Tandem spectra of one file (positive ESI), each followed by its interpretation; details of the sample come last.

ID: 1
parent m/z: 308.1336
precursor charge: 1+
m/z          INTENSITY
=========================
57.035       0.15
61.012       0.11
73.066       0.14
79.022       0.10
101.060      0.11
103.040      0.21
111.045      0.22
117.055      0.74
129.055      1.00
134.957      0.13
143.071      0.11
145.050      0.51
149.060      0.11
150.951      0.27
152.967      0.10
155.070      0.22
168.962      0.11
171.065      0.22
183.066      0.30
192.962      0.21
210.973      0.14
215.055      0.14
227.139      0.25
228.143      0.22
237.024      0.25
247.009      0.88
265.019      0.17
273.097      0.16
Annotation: Ion C12H22NO8+, likely [M+NH4]+ of C12H18O8; structure open. Estimated probability 0.97. It comes off at 2.6 min.
Annotated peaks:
- 57.035 = C3H5O+
- 73.066 = C4H9O+
- 101.060 = C5H9O2+
- 103.040 = C4H7O3+
- 111.045 = C6H7O2+
- 117.055 = C5H9O3+
- 129.055 = C6H9O3+
- 145.050 = C6H9O4+
- 149.060 = C9H9O2+
- 152.967 = C2HO8+
- 155.070 = C8H11O3+
- 171.065 = C8H11O4+
- 183.066 = C9H11O4+
- 215.055 = C9H11O6+ (loss of C3H11NO2)
- 273.097 = C12H17O7+ (loss of H2O + NH3)

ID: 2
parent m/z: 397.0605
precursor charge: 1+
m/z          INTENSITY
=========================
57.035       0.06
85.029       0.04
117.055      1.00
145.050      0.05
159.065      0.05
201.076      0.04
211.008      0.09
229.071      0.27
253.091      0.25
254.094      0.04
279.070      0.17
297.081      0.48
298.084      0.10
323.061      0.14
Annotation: Formula only (level 4): C13H16O14, [M+H]+. It comes off at 2.6 min.
Annotated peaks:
- 57.035 = C3H5O+
- 85.029 = C4H5O2+
- 117.055 = C5H9O3+
- 145.050 = C6H9O4+
- 159.065 = C7H11O4+
- 201.076 = C9H13O5+
- 211.008 = C5H7O9+
- 229.071 = C10H13O6+
- 279.070 = C10H15O9+
- 297.081 = C10H17O10+ (loss of C3O4)
- 323.061 = C11H15O11+ (loss of C2H2O3)

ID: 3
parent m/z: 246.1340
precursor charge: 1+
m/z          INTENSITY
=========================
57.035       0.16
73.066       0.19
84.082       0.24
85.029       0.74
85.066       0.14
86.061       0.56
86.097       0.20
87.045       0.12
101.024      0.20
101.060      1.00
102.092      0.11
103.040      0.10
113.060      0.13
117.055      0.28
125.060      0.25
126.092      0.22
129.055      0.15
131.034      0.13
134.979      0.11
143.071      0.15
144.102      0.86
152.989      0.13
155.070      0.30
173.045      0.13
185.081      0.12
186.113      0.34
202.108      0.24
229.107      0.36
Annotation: acylcarnitine; CAR 4:1;O; C11H19NO5; [M+H]+. The places of the oxygens and of any double bond are not determined. It comes off at 3.6 min.
Annotated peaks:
- 57.035 = C3H5O+
- 73.066 = C4H9O+
- 84.082 = C5H10N+
- 85.029 = C4H5O2+
- 85.066 = C5H9O+
- 86.061 = C4H8NO+
- 86.097 = C5H12N+
- 87.045 = C4H7O2+
- 101.024 = C4H5O3+
- 101.060 = C5H9O2+
- 102.092 = C5H12NO+
- 103.040 = C4H7O3+
- 113.060 = C6H9O2+
- 117.055 = C5H9O3+
- 125.060 = C7H9O2+
- 126.092 = C7H12NO+
- 129.055 = C6H9O3+
- 131.034 = C5H7O4+
- 144.102 = C7H14NO2+
- 155.070 = C8H11O3+ (loss of C3H9NO2)
- 173.045 = C7H9O5+ (loss of C4H11N)
- 185.081 = C9H13O4+ (loss of C2H7NO)
- 186.113 = C9H16NO3+ (loss of C2H4O2)
- 202.108 = C9H16NO4+ (loss of C2H4O)
- 229.107 = C11H17O5+ (loss of NH3)

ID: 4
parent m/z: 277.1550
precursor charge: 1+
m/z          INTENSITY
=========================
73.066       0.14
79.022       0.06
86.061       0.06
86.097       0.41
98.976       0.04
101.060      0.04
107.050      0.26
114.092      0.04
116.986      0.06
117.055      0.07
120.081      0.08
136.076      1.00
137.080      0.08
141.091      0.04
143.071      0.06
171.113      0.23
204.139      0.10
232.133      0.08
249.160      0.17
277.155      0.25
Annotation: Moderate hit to Cyclo(Tyr-Leu), CC(C)CC1NC(=O)C(Cc2ccc(O)cc2)NC1=O; C15H20N2O3 as [M+H]+. The formula is firmer than the structure. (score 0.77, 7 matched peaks). It comes off at 2.9 min.
Annotated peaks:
- 86.097 = C5H12N+
- 107.050 = C7H7O+
- 136.076 = C8H10NO+
- 171.113 = C8H15N2O2+
- 232.133 = C14H18NO2+ (loss of CH3NO)
- 249.160 = C14H21N2O2+ (loss of CO)
- 277.155 = precursor

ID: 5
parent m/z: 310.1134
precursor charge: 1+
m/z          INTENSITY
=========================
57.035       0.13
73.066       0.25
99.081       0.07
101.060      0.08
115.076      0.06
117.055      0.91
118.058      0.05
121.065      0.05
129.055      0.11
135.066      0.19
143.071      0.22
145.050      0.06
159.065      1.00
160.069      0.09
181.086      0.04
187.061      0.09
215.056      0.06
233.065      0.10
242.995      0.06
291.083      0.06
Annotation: Ion C11H20NO9+, likely [M+NH4]+ of C11H16O9; structure open. Estimated probability 0.96. It comes off at 3.2 min.
Annotated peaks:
- 57.035 = C3H5O+
- 73.066 = C4H9O+
- 99.081 = C6H11O+
- 101.060 = C5H9O2+
- 115.076 = C6H11O2+
- 117.055 = C5H9O3+
- 121.065 = C8H9O+
- 129.055 = C6H9O3+
- 135.066 = C5H11O4+
- 145.050 = C6H9O4+
- 159.065 = C7H11O4+
- 181.086 = C10H13O3+
- 187.061 = C8H11O5+
- 215.056 = C9H11O6+ (loss of C2H9NO3)
- 233.065 = C9H13O7+ (loss of C2H7NO2)

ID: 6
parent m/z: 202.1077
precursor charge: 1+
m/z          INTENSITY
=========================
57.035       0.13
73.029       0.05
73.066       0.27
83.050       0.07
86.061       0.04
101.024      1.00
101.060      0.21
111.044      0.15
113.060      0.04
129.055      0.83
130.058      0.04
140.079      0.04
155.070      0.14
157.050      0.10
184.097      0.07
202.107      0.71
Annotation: Ion formula probably C9H16NO4+. May be an in-source fragment. Estimated probability 0.71. It comes off at 2.9 min.
Annotated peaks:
- 57.035 = C3H5O+
- 73.029 = C3H5O2+
- 73.066 = C4H9O+
- 83.050 = C5H7O+
- 86.061 = C4H8NO+
- 101.024 = C4H5O3+
- 101.060 = C5H9O2+
- 111.044 = C6H7O2+ (loss of C3H9NO2)
- 113.060 = C6H9O2+ (loss of C3H7NO2)
- 129.055 = C6H9O3+ (loss of C3H7NO)
- 155.070 = C8H11O3+ (loss of CH5NO)
- 157.050 = C7H9O4+ (loss of C2H7N)
- 184.097 = C9H14NO3+ (loss of H2O)
- 202.107 = precursor

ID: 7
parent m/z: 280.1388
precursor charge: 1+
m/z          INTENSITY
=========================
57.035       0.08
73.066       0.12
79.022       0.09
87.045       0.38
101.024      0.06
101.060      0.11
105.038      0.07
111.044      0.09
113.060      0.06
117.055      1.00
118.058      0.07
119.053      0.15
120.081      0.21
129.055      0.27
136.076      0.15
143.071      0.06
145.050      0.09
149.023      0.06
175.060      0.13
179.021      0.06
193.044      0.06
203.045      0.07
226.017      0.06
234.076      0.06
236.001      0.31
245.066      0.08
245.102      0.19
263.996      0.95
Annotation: Composition C11H22NO7+; not identified further. Estimated probability 0.99. It comes off at 2.6 min.
Annotated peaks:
- 57.035 = C3H5O+
- 73.066 = C4H9O+
- 87.045 = C4H7O2+
- 101.024 = C4H5O3+
- 101.060 = C5H9O2+
- 111.044 = C6H7O2+
- 113.060 = C6H9O2+
- 117.055 = C5H9O3+
- 129.055 = C6H9O3+
- 145.050 = C6H9O4+
- 149.023 = C8H5O3+
- 175.060 = C7H11O5+
- 245.102 = C11H17O6+ (loss of H2O + NH3)

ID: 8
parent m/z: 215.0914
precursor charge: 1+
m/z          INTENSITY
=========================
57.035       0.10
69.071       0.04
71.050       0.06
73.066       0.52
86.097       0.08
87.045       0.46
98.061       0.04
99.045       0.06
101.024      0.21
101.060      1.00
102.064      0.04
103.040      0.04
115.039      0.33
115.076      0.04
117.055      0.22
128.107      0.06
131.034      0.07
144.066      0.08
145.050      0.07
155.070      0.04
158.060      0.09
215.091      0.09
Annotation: Composition C10H15O5+; not identified further. This ion alone may not settle the call. Estimated probability 0.96. It comes off at 2.6 min.
Annotated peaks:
- 57.035 = C3H5O+
- 69.071 = C5H9+
- 71.050 = C4H7O+
- 73.066 = C4H9O+
- 87.045 = C4H7O2+
- 99.045 = C5H7O2+
- 101.024 = C4H5O3+
- 101.060 = C5H9O2+
- 103.040 = C4H7O3+
- 115.039 = C5H7O3+
- 115.076 = C6H11O2+
- 117.055 = C5H9O3+ (loss of C5H6O2)
- 131.034 = C5H7O4+ (loss of C5H8O)
- 145.050 = C6H9O4+ (loss of C4H6O)
- 155.070 = C8H11O3+ (loss of C2H4O2)
- 215.091 = precursor

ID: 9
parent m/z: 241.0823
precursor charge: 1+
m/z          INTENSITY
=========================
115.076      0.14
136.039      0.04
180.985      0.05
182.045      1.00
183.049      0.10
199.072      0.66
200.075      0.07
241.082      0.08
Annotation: Ion C10H13N2O5+, likely [M+H]+ of C10H12N2O5; structure open. Class: Phenols. Estimated probability 0.99. It comes off at 3.7 min.
Annotated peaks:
- 115.076 = C6H11O2+
- 136.039 = C7H6NO2+
- 182.045 = C8H8NO4+ (loss of C2H5NO)
- 199.072 = C8H11N2O4+ (loss of C2H2O)
- 241.082 = precursor

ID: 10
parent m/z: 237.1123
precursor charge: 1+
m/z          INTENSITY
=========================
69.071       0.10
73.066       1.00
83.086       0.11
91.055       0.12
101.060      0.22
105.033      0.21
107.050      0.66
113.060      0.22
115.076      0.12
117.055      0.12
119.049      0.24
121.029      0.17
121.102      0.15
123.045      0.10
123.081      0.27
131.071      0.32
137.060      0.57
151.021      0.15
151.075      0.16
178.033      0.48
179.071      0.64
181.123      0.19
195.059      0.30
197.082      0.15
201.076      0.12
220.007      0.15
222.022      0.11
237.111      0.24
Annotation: Ion C13H17O4+, likely [M+H]+ of C13H16O4; structure open. Estimated probability 0.90. It comes off at 3.8 min.
Annotated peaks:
- 69.071 = C5H9+
- 73.066 = C4H9O+
- 83.086 = C6H11+
- 91.055 = C7H7+
- 101.060 = C5H9O2+
- 105.033 = C7H5O+
- 107.050 = C7H7O+
- 113.060 = C6H9O2+
- 115.076 = C6H11O2+
- 117.055 = C5H9O3+
- 119.049 = C8H7O+
- 121.029 = C7H5O2+
- 121.102 = C9H13+
- 123.045 = C7H7O2+
- 123.081 = C8H11O+
- 131.071 = C6H11O3+
- 137.060 = C8H9O2+
- 151.075 = C9H11O2+ (loss of C4H6O2)
- 179.071 = C10H11O3+ (loss of C3H6O)
- 181.123 = C11H17O2+ (loss of C2O2)
- 197.082 = C10H13O4+ (loss of C3H4)
- 237.111 = precursor

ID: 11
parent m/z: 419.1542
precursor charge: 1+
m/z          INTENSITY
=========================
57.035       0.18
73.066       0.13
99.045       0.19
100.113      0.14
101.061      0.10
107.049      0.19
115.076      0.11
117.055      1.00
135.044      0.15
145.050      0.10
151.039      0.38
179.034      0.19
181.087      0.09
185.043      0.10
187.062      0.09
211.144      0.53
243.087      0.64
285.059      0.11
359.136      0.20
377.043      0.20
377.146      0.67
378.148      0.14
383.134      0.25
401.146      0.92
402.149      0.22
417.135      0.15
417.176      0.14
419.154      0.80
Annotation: Ion formula probably C18H27O11+. Estimated probability 0.57. It comes off at 3.4 min.
Annotated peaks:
- 57.035 = C3H5O+
- 73.066 = C4H9O+
- 99.045 = C5H7O2+
- 101.061 = C5H9O2+
- 107.049 = C7H7O+
- 115.076 = C6H11O2+
- 117.055 = C5H9O3+
- 135.044 = C8H7O2+
- 145.050 = C6H9O4+
- 151.039 = C8H7O3+
- 179.034 = C9H7O4+
- 181.087 = C10H13O3+
- 243.087 = C11H15O6+
- 359.136 = C16H23O9+ (loss of C2H4O2)
- 377.146 = C16H25O10+ (loss of C2H2O)
- 383.134 = C18H23O9+ (loss of 2 H2O)
- 401.146 = C18H25O10+ (loss of H2O)
- 419.154 = precursor

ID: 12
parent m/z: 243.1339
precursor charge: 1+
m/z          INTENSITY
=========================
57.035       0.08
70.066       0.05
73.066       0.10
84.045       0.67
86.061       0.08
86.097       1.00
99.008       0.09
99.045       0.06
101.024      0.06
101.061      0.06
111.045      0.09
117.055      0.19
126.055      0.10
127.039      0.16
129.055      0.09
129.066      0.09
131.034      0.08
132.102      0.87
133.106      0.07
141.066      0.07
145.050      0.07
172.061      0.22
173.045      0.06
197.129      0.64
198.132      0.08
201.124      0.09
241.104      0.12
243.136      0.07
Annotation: Ion C11H19N2O4+, likely [M+H]+ of C11H18N2O4; structure open. Class: Carboxylic acids and derivatives. Estimated probability 0.92. It comes off at 3.1 min.
Candidates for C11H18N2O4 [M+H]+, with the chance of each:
- 0.06 Pyroglutamylleucine, CC(C)CC(NC(=O)C1CCC(=O)N1)C(=O)O
- 0.05 PyroglutamylIsoleucine, CCC(C)C(NC(=O)C1CCC(=O)N1)C(=O)O
- 0.03 CC(C)CC1NC(=O)C(CCC(=O)O)NC1=O
- 0.86 none of these
Annotated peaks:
- 57.035 = C3H5O+
- 70.066 = C4H8N+
- 73.066 = C4H9O+
- 84.045 = C4H6NO+
- 86.061 = C4H8NO+
- 86.097 = C5H12N+
- 99.008 = C4H3O3+
- 99.045 = C5H7O2+
- 101.024 = C4H5O3+
- 101.061 = C5H9O2+
- 111.045 = C6H7O2+
- 117.055 = C5H9O3+
- 126.055 = C6H8NO2+
- 127.039 = C6H7O3+
- 129.055 = C6H9O3+
- 129.066 = C5H9N2O2+
- 131.034 = C5H7O4+
- 132.102 = C6H14NO2+
- 141.066 = C6H9N2O2+
- 145.050 = C6H9O4+ (loss of C5H10N2)
- 172.061 = C7H10NO4+ (loss of C4H9N)
- 197.129 = C10H17N2O2+ (loss of CH2O2)
- 201.124 = C9H17N2O3+ (loss of C2H2O)
- 243.136 = precursor

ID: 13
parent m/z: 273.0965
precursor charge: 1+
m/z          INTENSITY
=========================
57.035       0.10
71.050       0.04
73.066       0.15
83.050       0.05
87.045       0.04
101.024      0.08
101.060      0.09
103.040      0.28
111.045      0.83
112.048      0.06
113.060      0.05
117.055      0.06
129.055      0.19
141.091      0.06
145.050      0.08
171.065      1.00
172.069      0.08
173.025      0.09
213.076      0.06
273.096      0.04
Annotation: Composition C12H17O7+; not identified further. Estimated probability 0.99. It comes off at 3.1 min.
Annotated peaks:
- 57.035 = C3H5O+
- 71.050 = C4H7O+
- 73.066 = C4H9O+
- 83.050 = C5H7O+
- 87.045 = C4H7O2+
- 101.024 = C4H5O3+
- 101.060 = C5H9O2+
- 103.040 = C4H7O3+
- 111.045 = C6H7O2+
- 113.060 = C6H9O2+
- 117.055 = C5H9O3+
- 129.055 = C6H9O3+
- 141.091 = C8H13O2+
- 145.050 = C6H9O4+
- 171.065 = C8H11O4+
- 213.076 = C10H13O5+ (loss of C2H4O2)
- 273.096 = precursor

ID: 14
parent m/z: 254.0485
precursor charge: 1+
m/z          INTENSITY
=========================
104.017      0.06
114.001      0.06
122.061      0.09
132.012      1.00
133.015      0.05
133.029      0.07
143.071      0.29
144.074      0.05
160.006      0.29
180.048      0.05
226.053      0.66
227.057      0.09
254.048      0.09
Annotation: Ion formula probably C11H12NO4S+. Estimated probability 0.56. It comes off at 3.0 min.
Annotated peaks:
- 104.017 = C3H6NOS+
- 114.001 = C4H4NOS+
- 122.061 = C7H8NO+
- 132.012 = C4H6NO2S+
- 133.029 = C8H5O2+
- 160.006 = C5H6NO3S+ (loss of C6H6O)
- 180.048 = C9H10NOS+ (loss of C2H2O3)
- 226.053 = C10H12NO3S+ (loss of CO)
- 254.048 = precursor

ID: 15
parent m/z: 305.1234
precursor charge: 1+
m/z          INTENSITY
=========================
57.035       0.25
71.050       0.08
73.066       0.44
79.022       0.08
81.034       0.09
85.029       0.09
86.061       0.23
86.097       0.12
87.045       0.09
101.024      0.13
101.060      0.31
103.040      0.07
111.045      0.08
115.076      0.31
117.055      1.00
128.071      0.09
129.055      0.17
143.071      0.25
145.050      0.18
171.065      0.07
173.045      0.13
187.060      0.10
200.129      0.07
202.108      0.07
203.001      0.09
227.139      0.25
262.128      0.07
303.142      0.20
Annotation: Formula only (level 4): C13H20O8, [M+H]+. It comes off at 3.0 min.
Annotated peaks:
- 57.035 = C3H5O+
- 71.050 = C4H7O+
- 73.066 = C4H9O+
- 81.034 = C5H5O+
- 85.029 = C4H5O2+
- 87.045 = C4H7O2+
- 101.024 = C4H5O3+
- 101.060 = C5H9O2+
- 103.040 = C4H7O3+
- 111.045 = C6H7O2+
- 115.076 = C6H11O2+
- 117.055 = C5H9O3+
- 129.055 = C6H9O3+
- 145.050 = C6H9O4+
- 171.065 = C8H11O4+
- 173.045 = C7H9O5+
- 187.060 = C8H11O5+

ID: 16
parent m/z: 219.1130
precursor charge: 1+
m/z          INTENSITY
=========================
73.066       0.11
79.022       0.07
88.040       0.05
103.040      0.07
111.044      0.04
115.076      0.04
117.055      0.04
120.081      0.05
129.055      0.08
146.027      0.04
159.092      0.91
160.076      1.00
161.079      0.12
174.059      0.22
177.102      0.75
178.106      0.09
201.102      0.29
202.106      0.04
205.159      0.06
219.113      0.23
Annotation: Composition C12H15N2O2+; not identified further. Estimated probability 1.00. It comes off at 3.2 min.
Annotated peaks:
- 73.066 = C4H9O+
- 88.040 = C3H6NO2+
- 111.044 = C6H7O2+
- 115.076 = C6H11O2+
- 120.081 = C8H10N+ (loss of C4H5NO2)
- 159.092 = C10H11N2+ (loss of C2H4O2)
- 160.076 = C10H10NO+ (loss of C2H5NO)
- 177.102 = C10H13N2O+ (loss of C2H2O)
- 201.102 = C12H13N2O+ (loss of H2O)
- 219.113 = precursor

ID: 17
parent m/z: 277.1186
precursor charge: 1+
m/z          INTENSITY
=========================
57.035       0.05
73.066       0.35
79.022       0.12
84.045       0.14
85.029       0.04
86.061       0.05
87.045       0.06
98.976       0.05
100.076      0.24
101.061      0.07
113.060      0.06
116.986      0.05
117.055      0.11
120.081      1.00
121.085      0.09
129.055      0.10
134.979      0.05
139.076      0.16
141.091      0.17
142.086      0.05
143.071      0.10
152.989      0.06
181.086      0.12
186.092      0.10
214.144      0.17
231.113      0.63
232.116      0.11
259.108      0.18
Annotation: Ion C14H17N2O4+, likely [M+H]+ of C14H16N2O4; structure open. Class: Carboxylic acids and derivatives. Estimated probability 0.97. It comes off at 2.7 min.
Candidates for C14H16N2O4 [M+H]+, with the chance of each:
- 0.40 3-(5-benzyl-3,6-dioxopiperazin-2-yl)propanoic acid, O=C(O)CCC1NC(=O)C(Cc2ccccc2)NC1=O
- 0.60 none of these
Annotated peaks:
- 57.035 = C3H5O+
- 73.066 = C4H9O+
- 84.045 = C4H6NO+
- 85.029 = C4H5O2+
- 86.061 = C4H8NO+
- 87.045 = C4H7O2+
- 100.076 = C5H10NO+
- 101.061 = C5H9O2+
- 113.060 = C6H9O2+
- 117.055 = C5H9O3+
- 120.081 = C8H10N+
- 129.055 = C6H9O3+
- 139.076 = C8H11O2+
- 141.091 = C8H13O2+
- 142.086 = C7H12NO2+
- 181.086 = C10H13O3+ (loss of C4H4N2O)
- 186.092 = C12H12NO+ (loss of C2H5NO3)
- 231.113 = C13H15N2O2+ (loss of CH2O2)
- 259.108 = C14H15N2O3+ (loss of H2O)

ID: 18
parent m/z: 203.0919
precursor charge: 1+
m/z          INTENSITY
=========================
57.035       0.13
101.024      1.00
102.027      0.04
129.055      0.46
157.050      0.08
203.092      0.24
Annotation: Ion C9H15O5+, likely [M+H]+ of C9H14O5; structure open. Estimated probability 0.95. It comes off at 2.8 min.
Candidates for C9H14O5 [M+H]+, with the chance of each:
- 0.18 diethyl 2-oxopentanedioate, CCOC(=O)CCC(=O)C(=O)OCC
- 0.05 Diethyl 2-methyl-3-oxosuccinate, CCOC(=O)C(=O)C(C)C(=O)OCC
- 0.77 none of these
Annotated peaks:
- 57.035 = C3H5O+
- 101.024 = C4H5O3+
- 129.055 = C6H9O3+ (loss of C3H6O2)
- 157.050 = C7H9O4+ (loss of C2H6O)
- 203.092 = precursor

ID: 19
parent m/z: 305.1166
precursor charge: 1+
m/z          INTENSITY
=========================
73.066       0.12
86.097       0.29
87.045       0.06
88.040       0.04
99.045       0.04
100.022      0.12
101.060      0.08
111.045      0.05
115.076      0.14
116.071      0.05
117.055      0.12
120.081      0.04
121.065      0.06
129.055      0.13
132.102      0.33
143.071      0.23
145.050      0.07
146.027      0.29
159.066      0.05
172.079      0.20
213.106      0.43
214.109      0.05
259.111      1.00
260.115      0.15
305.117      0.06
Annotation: Ion C12H21N2O5S+, likely [M+H]+ of C12H20N2O5S; structure open. Estimated probability 0.98. It comes off at 3.8 min.
Annotated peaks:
- 73.066 = C4H9O+
- 86.097 = C5H12N+
- 87.045 = C4H7O2+
- 88.040 = C3H6NO2+
- 99.045 = C5H7O2+
- 100.022 = C4H6NS+
- 101.060 = C5H9O2+
- 111.045 = C6H7O2+
- 115.076 = C6H11O2+
- 116.071 = C5H10NO2+
- 117.055 = C5H9O3+
- 120.081 = C8H10N+
- 121.065 = C8H9O+
- 129.055 = C6H9O3+
- 132.102 = C6H14NO2+
- 145.050 = C6H9O4+
- 146.027 = C5H8NO2S+
- 159.066 = C7H11O4+
- 172.079 = C8H14NOS+
- 213.106 = C10H17N2OS+ (loss of C2H4O4)
- 259.111 = C11H19N2O3S+ (loss of CH2O2)
- 305.117 = precursor

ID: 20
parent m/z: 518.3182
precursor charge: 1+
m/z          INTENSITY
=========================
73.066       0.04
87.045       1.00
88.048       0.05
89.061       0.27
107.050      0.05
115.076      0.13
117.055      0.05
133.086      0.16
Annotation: Ion C22H48NO12+, likely [M+NH4]+ of C22H44O12; structure open. Estimated probability 0.97. It comes off at 3.8 min.
Candidates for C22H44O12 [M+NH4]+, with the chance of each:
- 0.21 CC(=O)OCCOCCOCCOCCOCCOCCOCCOCCOCCOCCO (in silico)
- 0.03 COC(=O)CCOCCOCCOCCOCCOCCOCCOCCOCCOCCO
- 0.76 none of these
Annotated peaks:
- 73.066 = C4H9O+
- 87.045 = C4H7O2+
- 89.061 = C4H9O2+
- 107.050 = C7H7O+
- 115.076 = C6H11O2+
- 117.055 = C5H9O3+
- 133.086 = C6H13O3+

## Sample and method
Sample origin: Fusarium fujikuroi
Mass spectrometer: Q Exactive
Treatment: unconditioned medium control
Medium: high-nitrogen ICI medium (60 mM NH4NO3)
Material: culture extract
Project: Fusarium
Tags: Co-Culture 10% ICI 100% ICI
Accession: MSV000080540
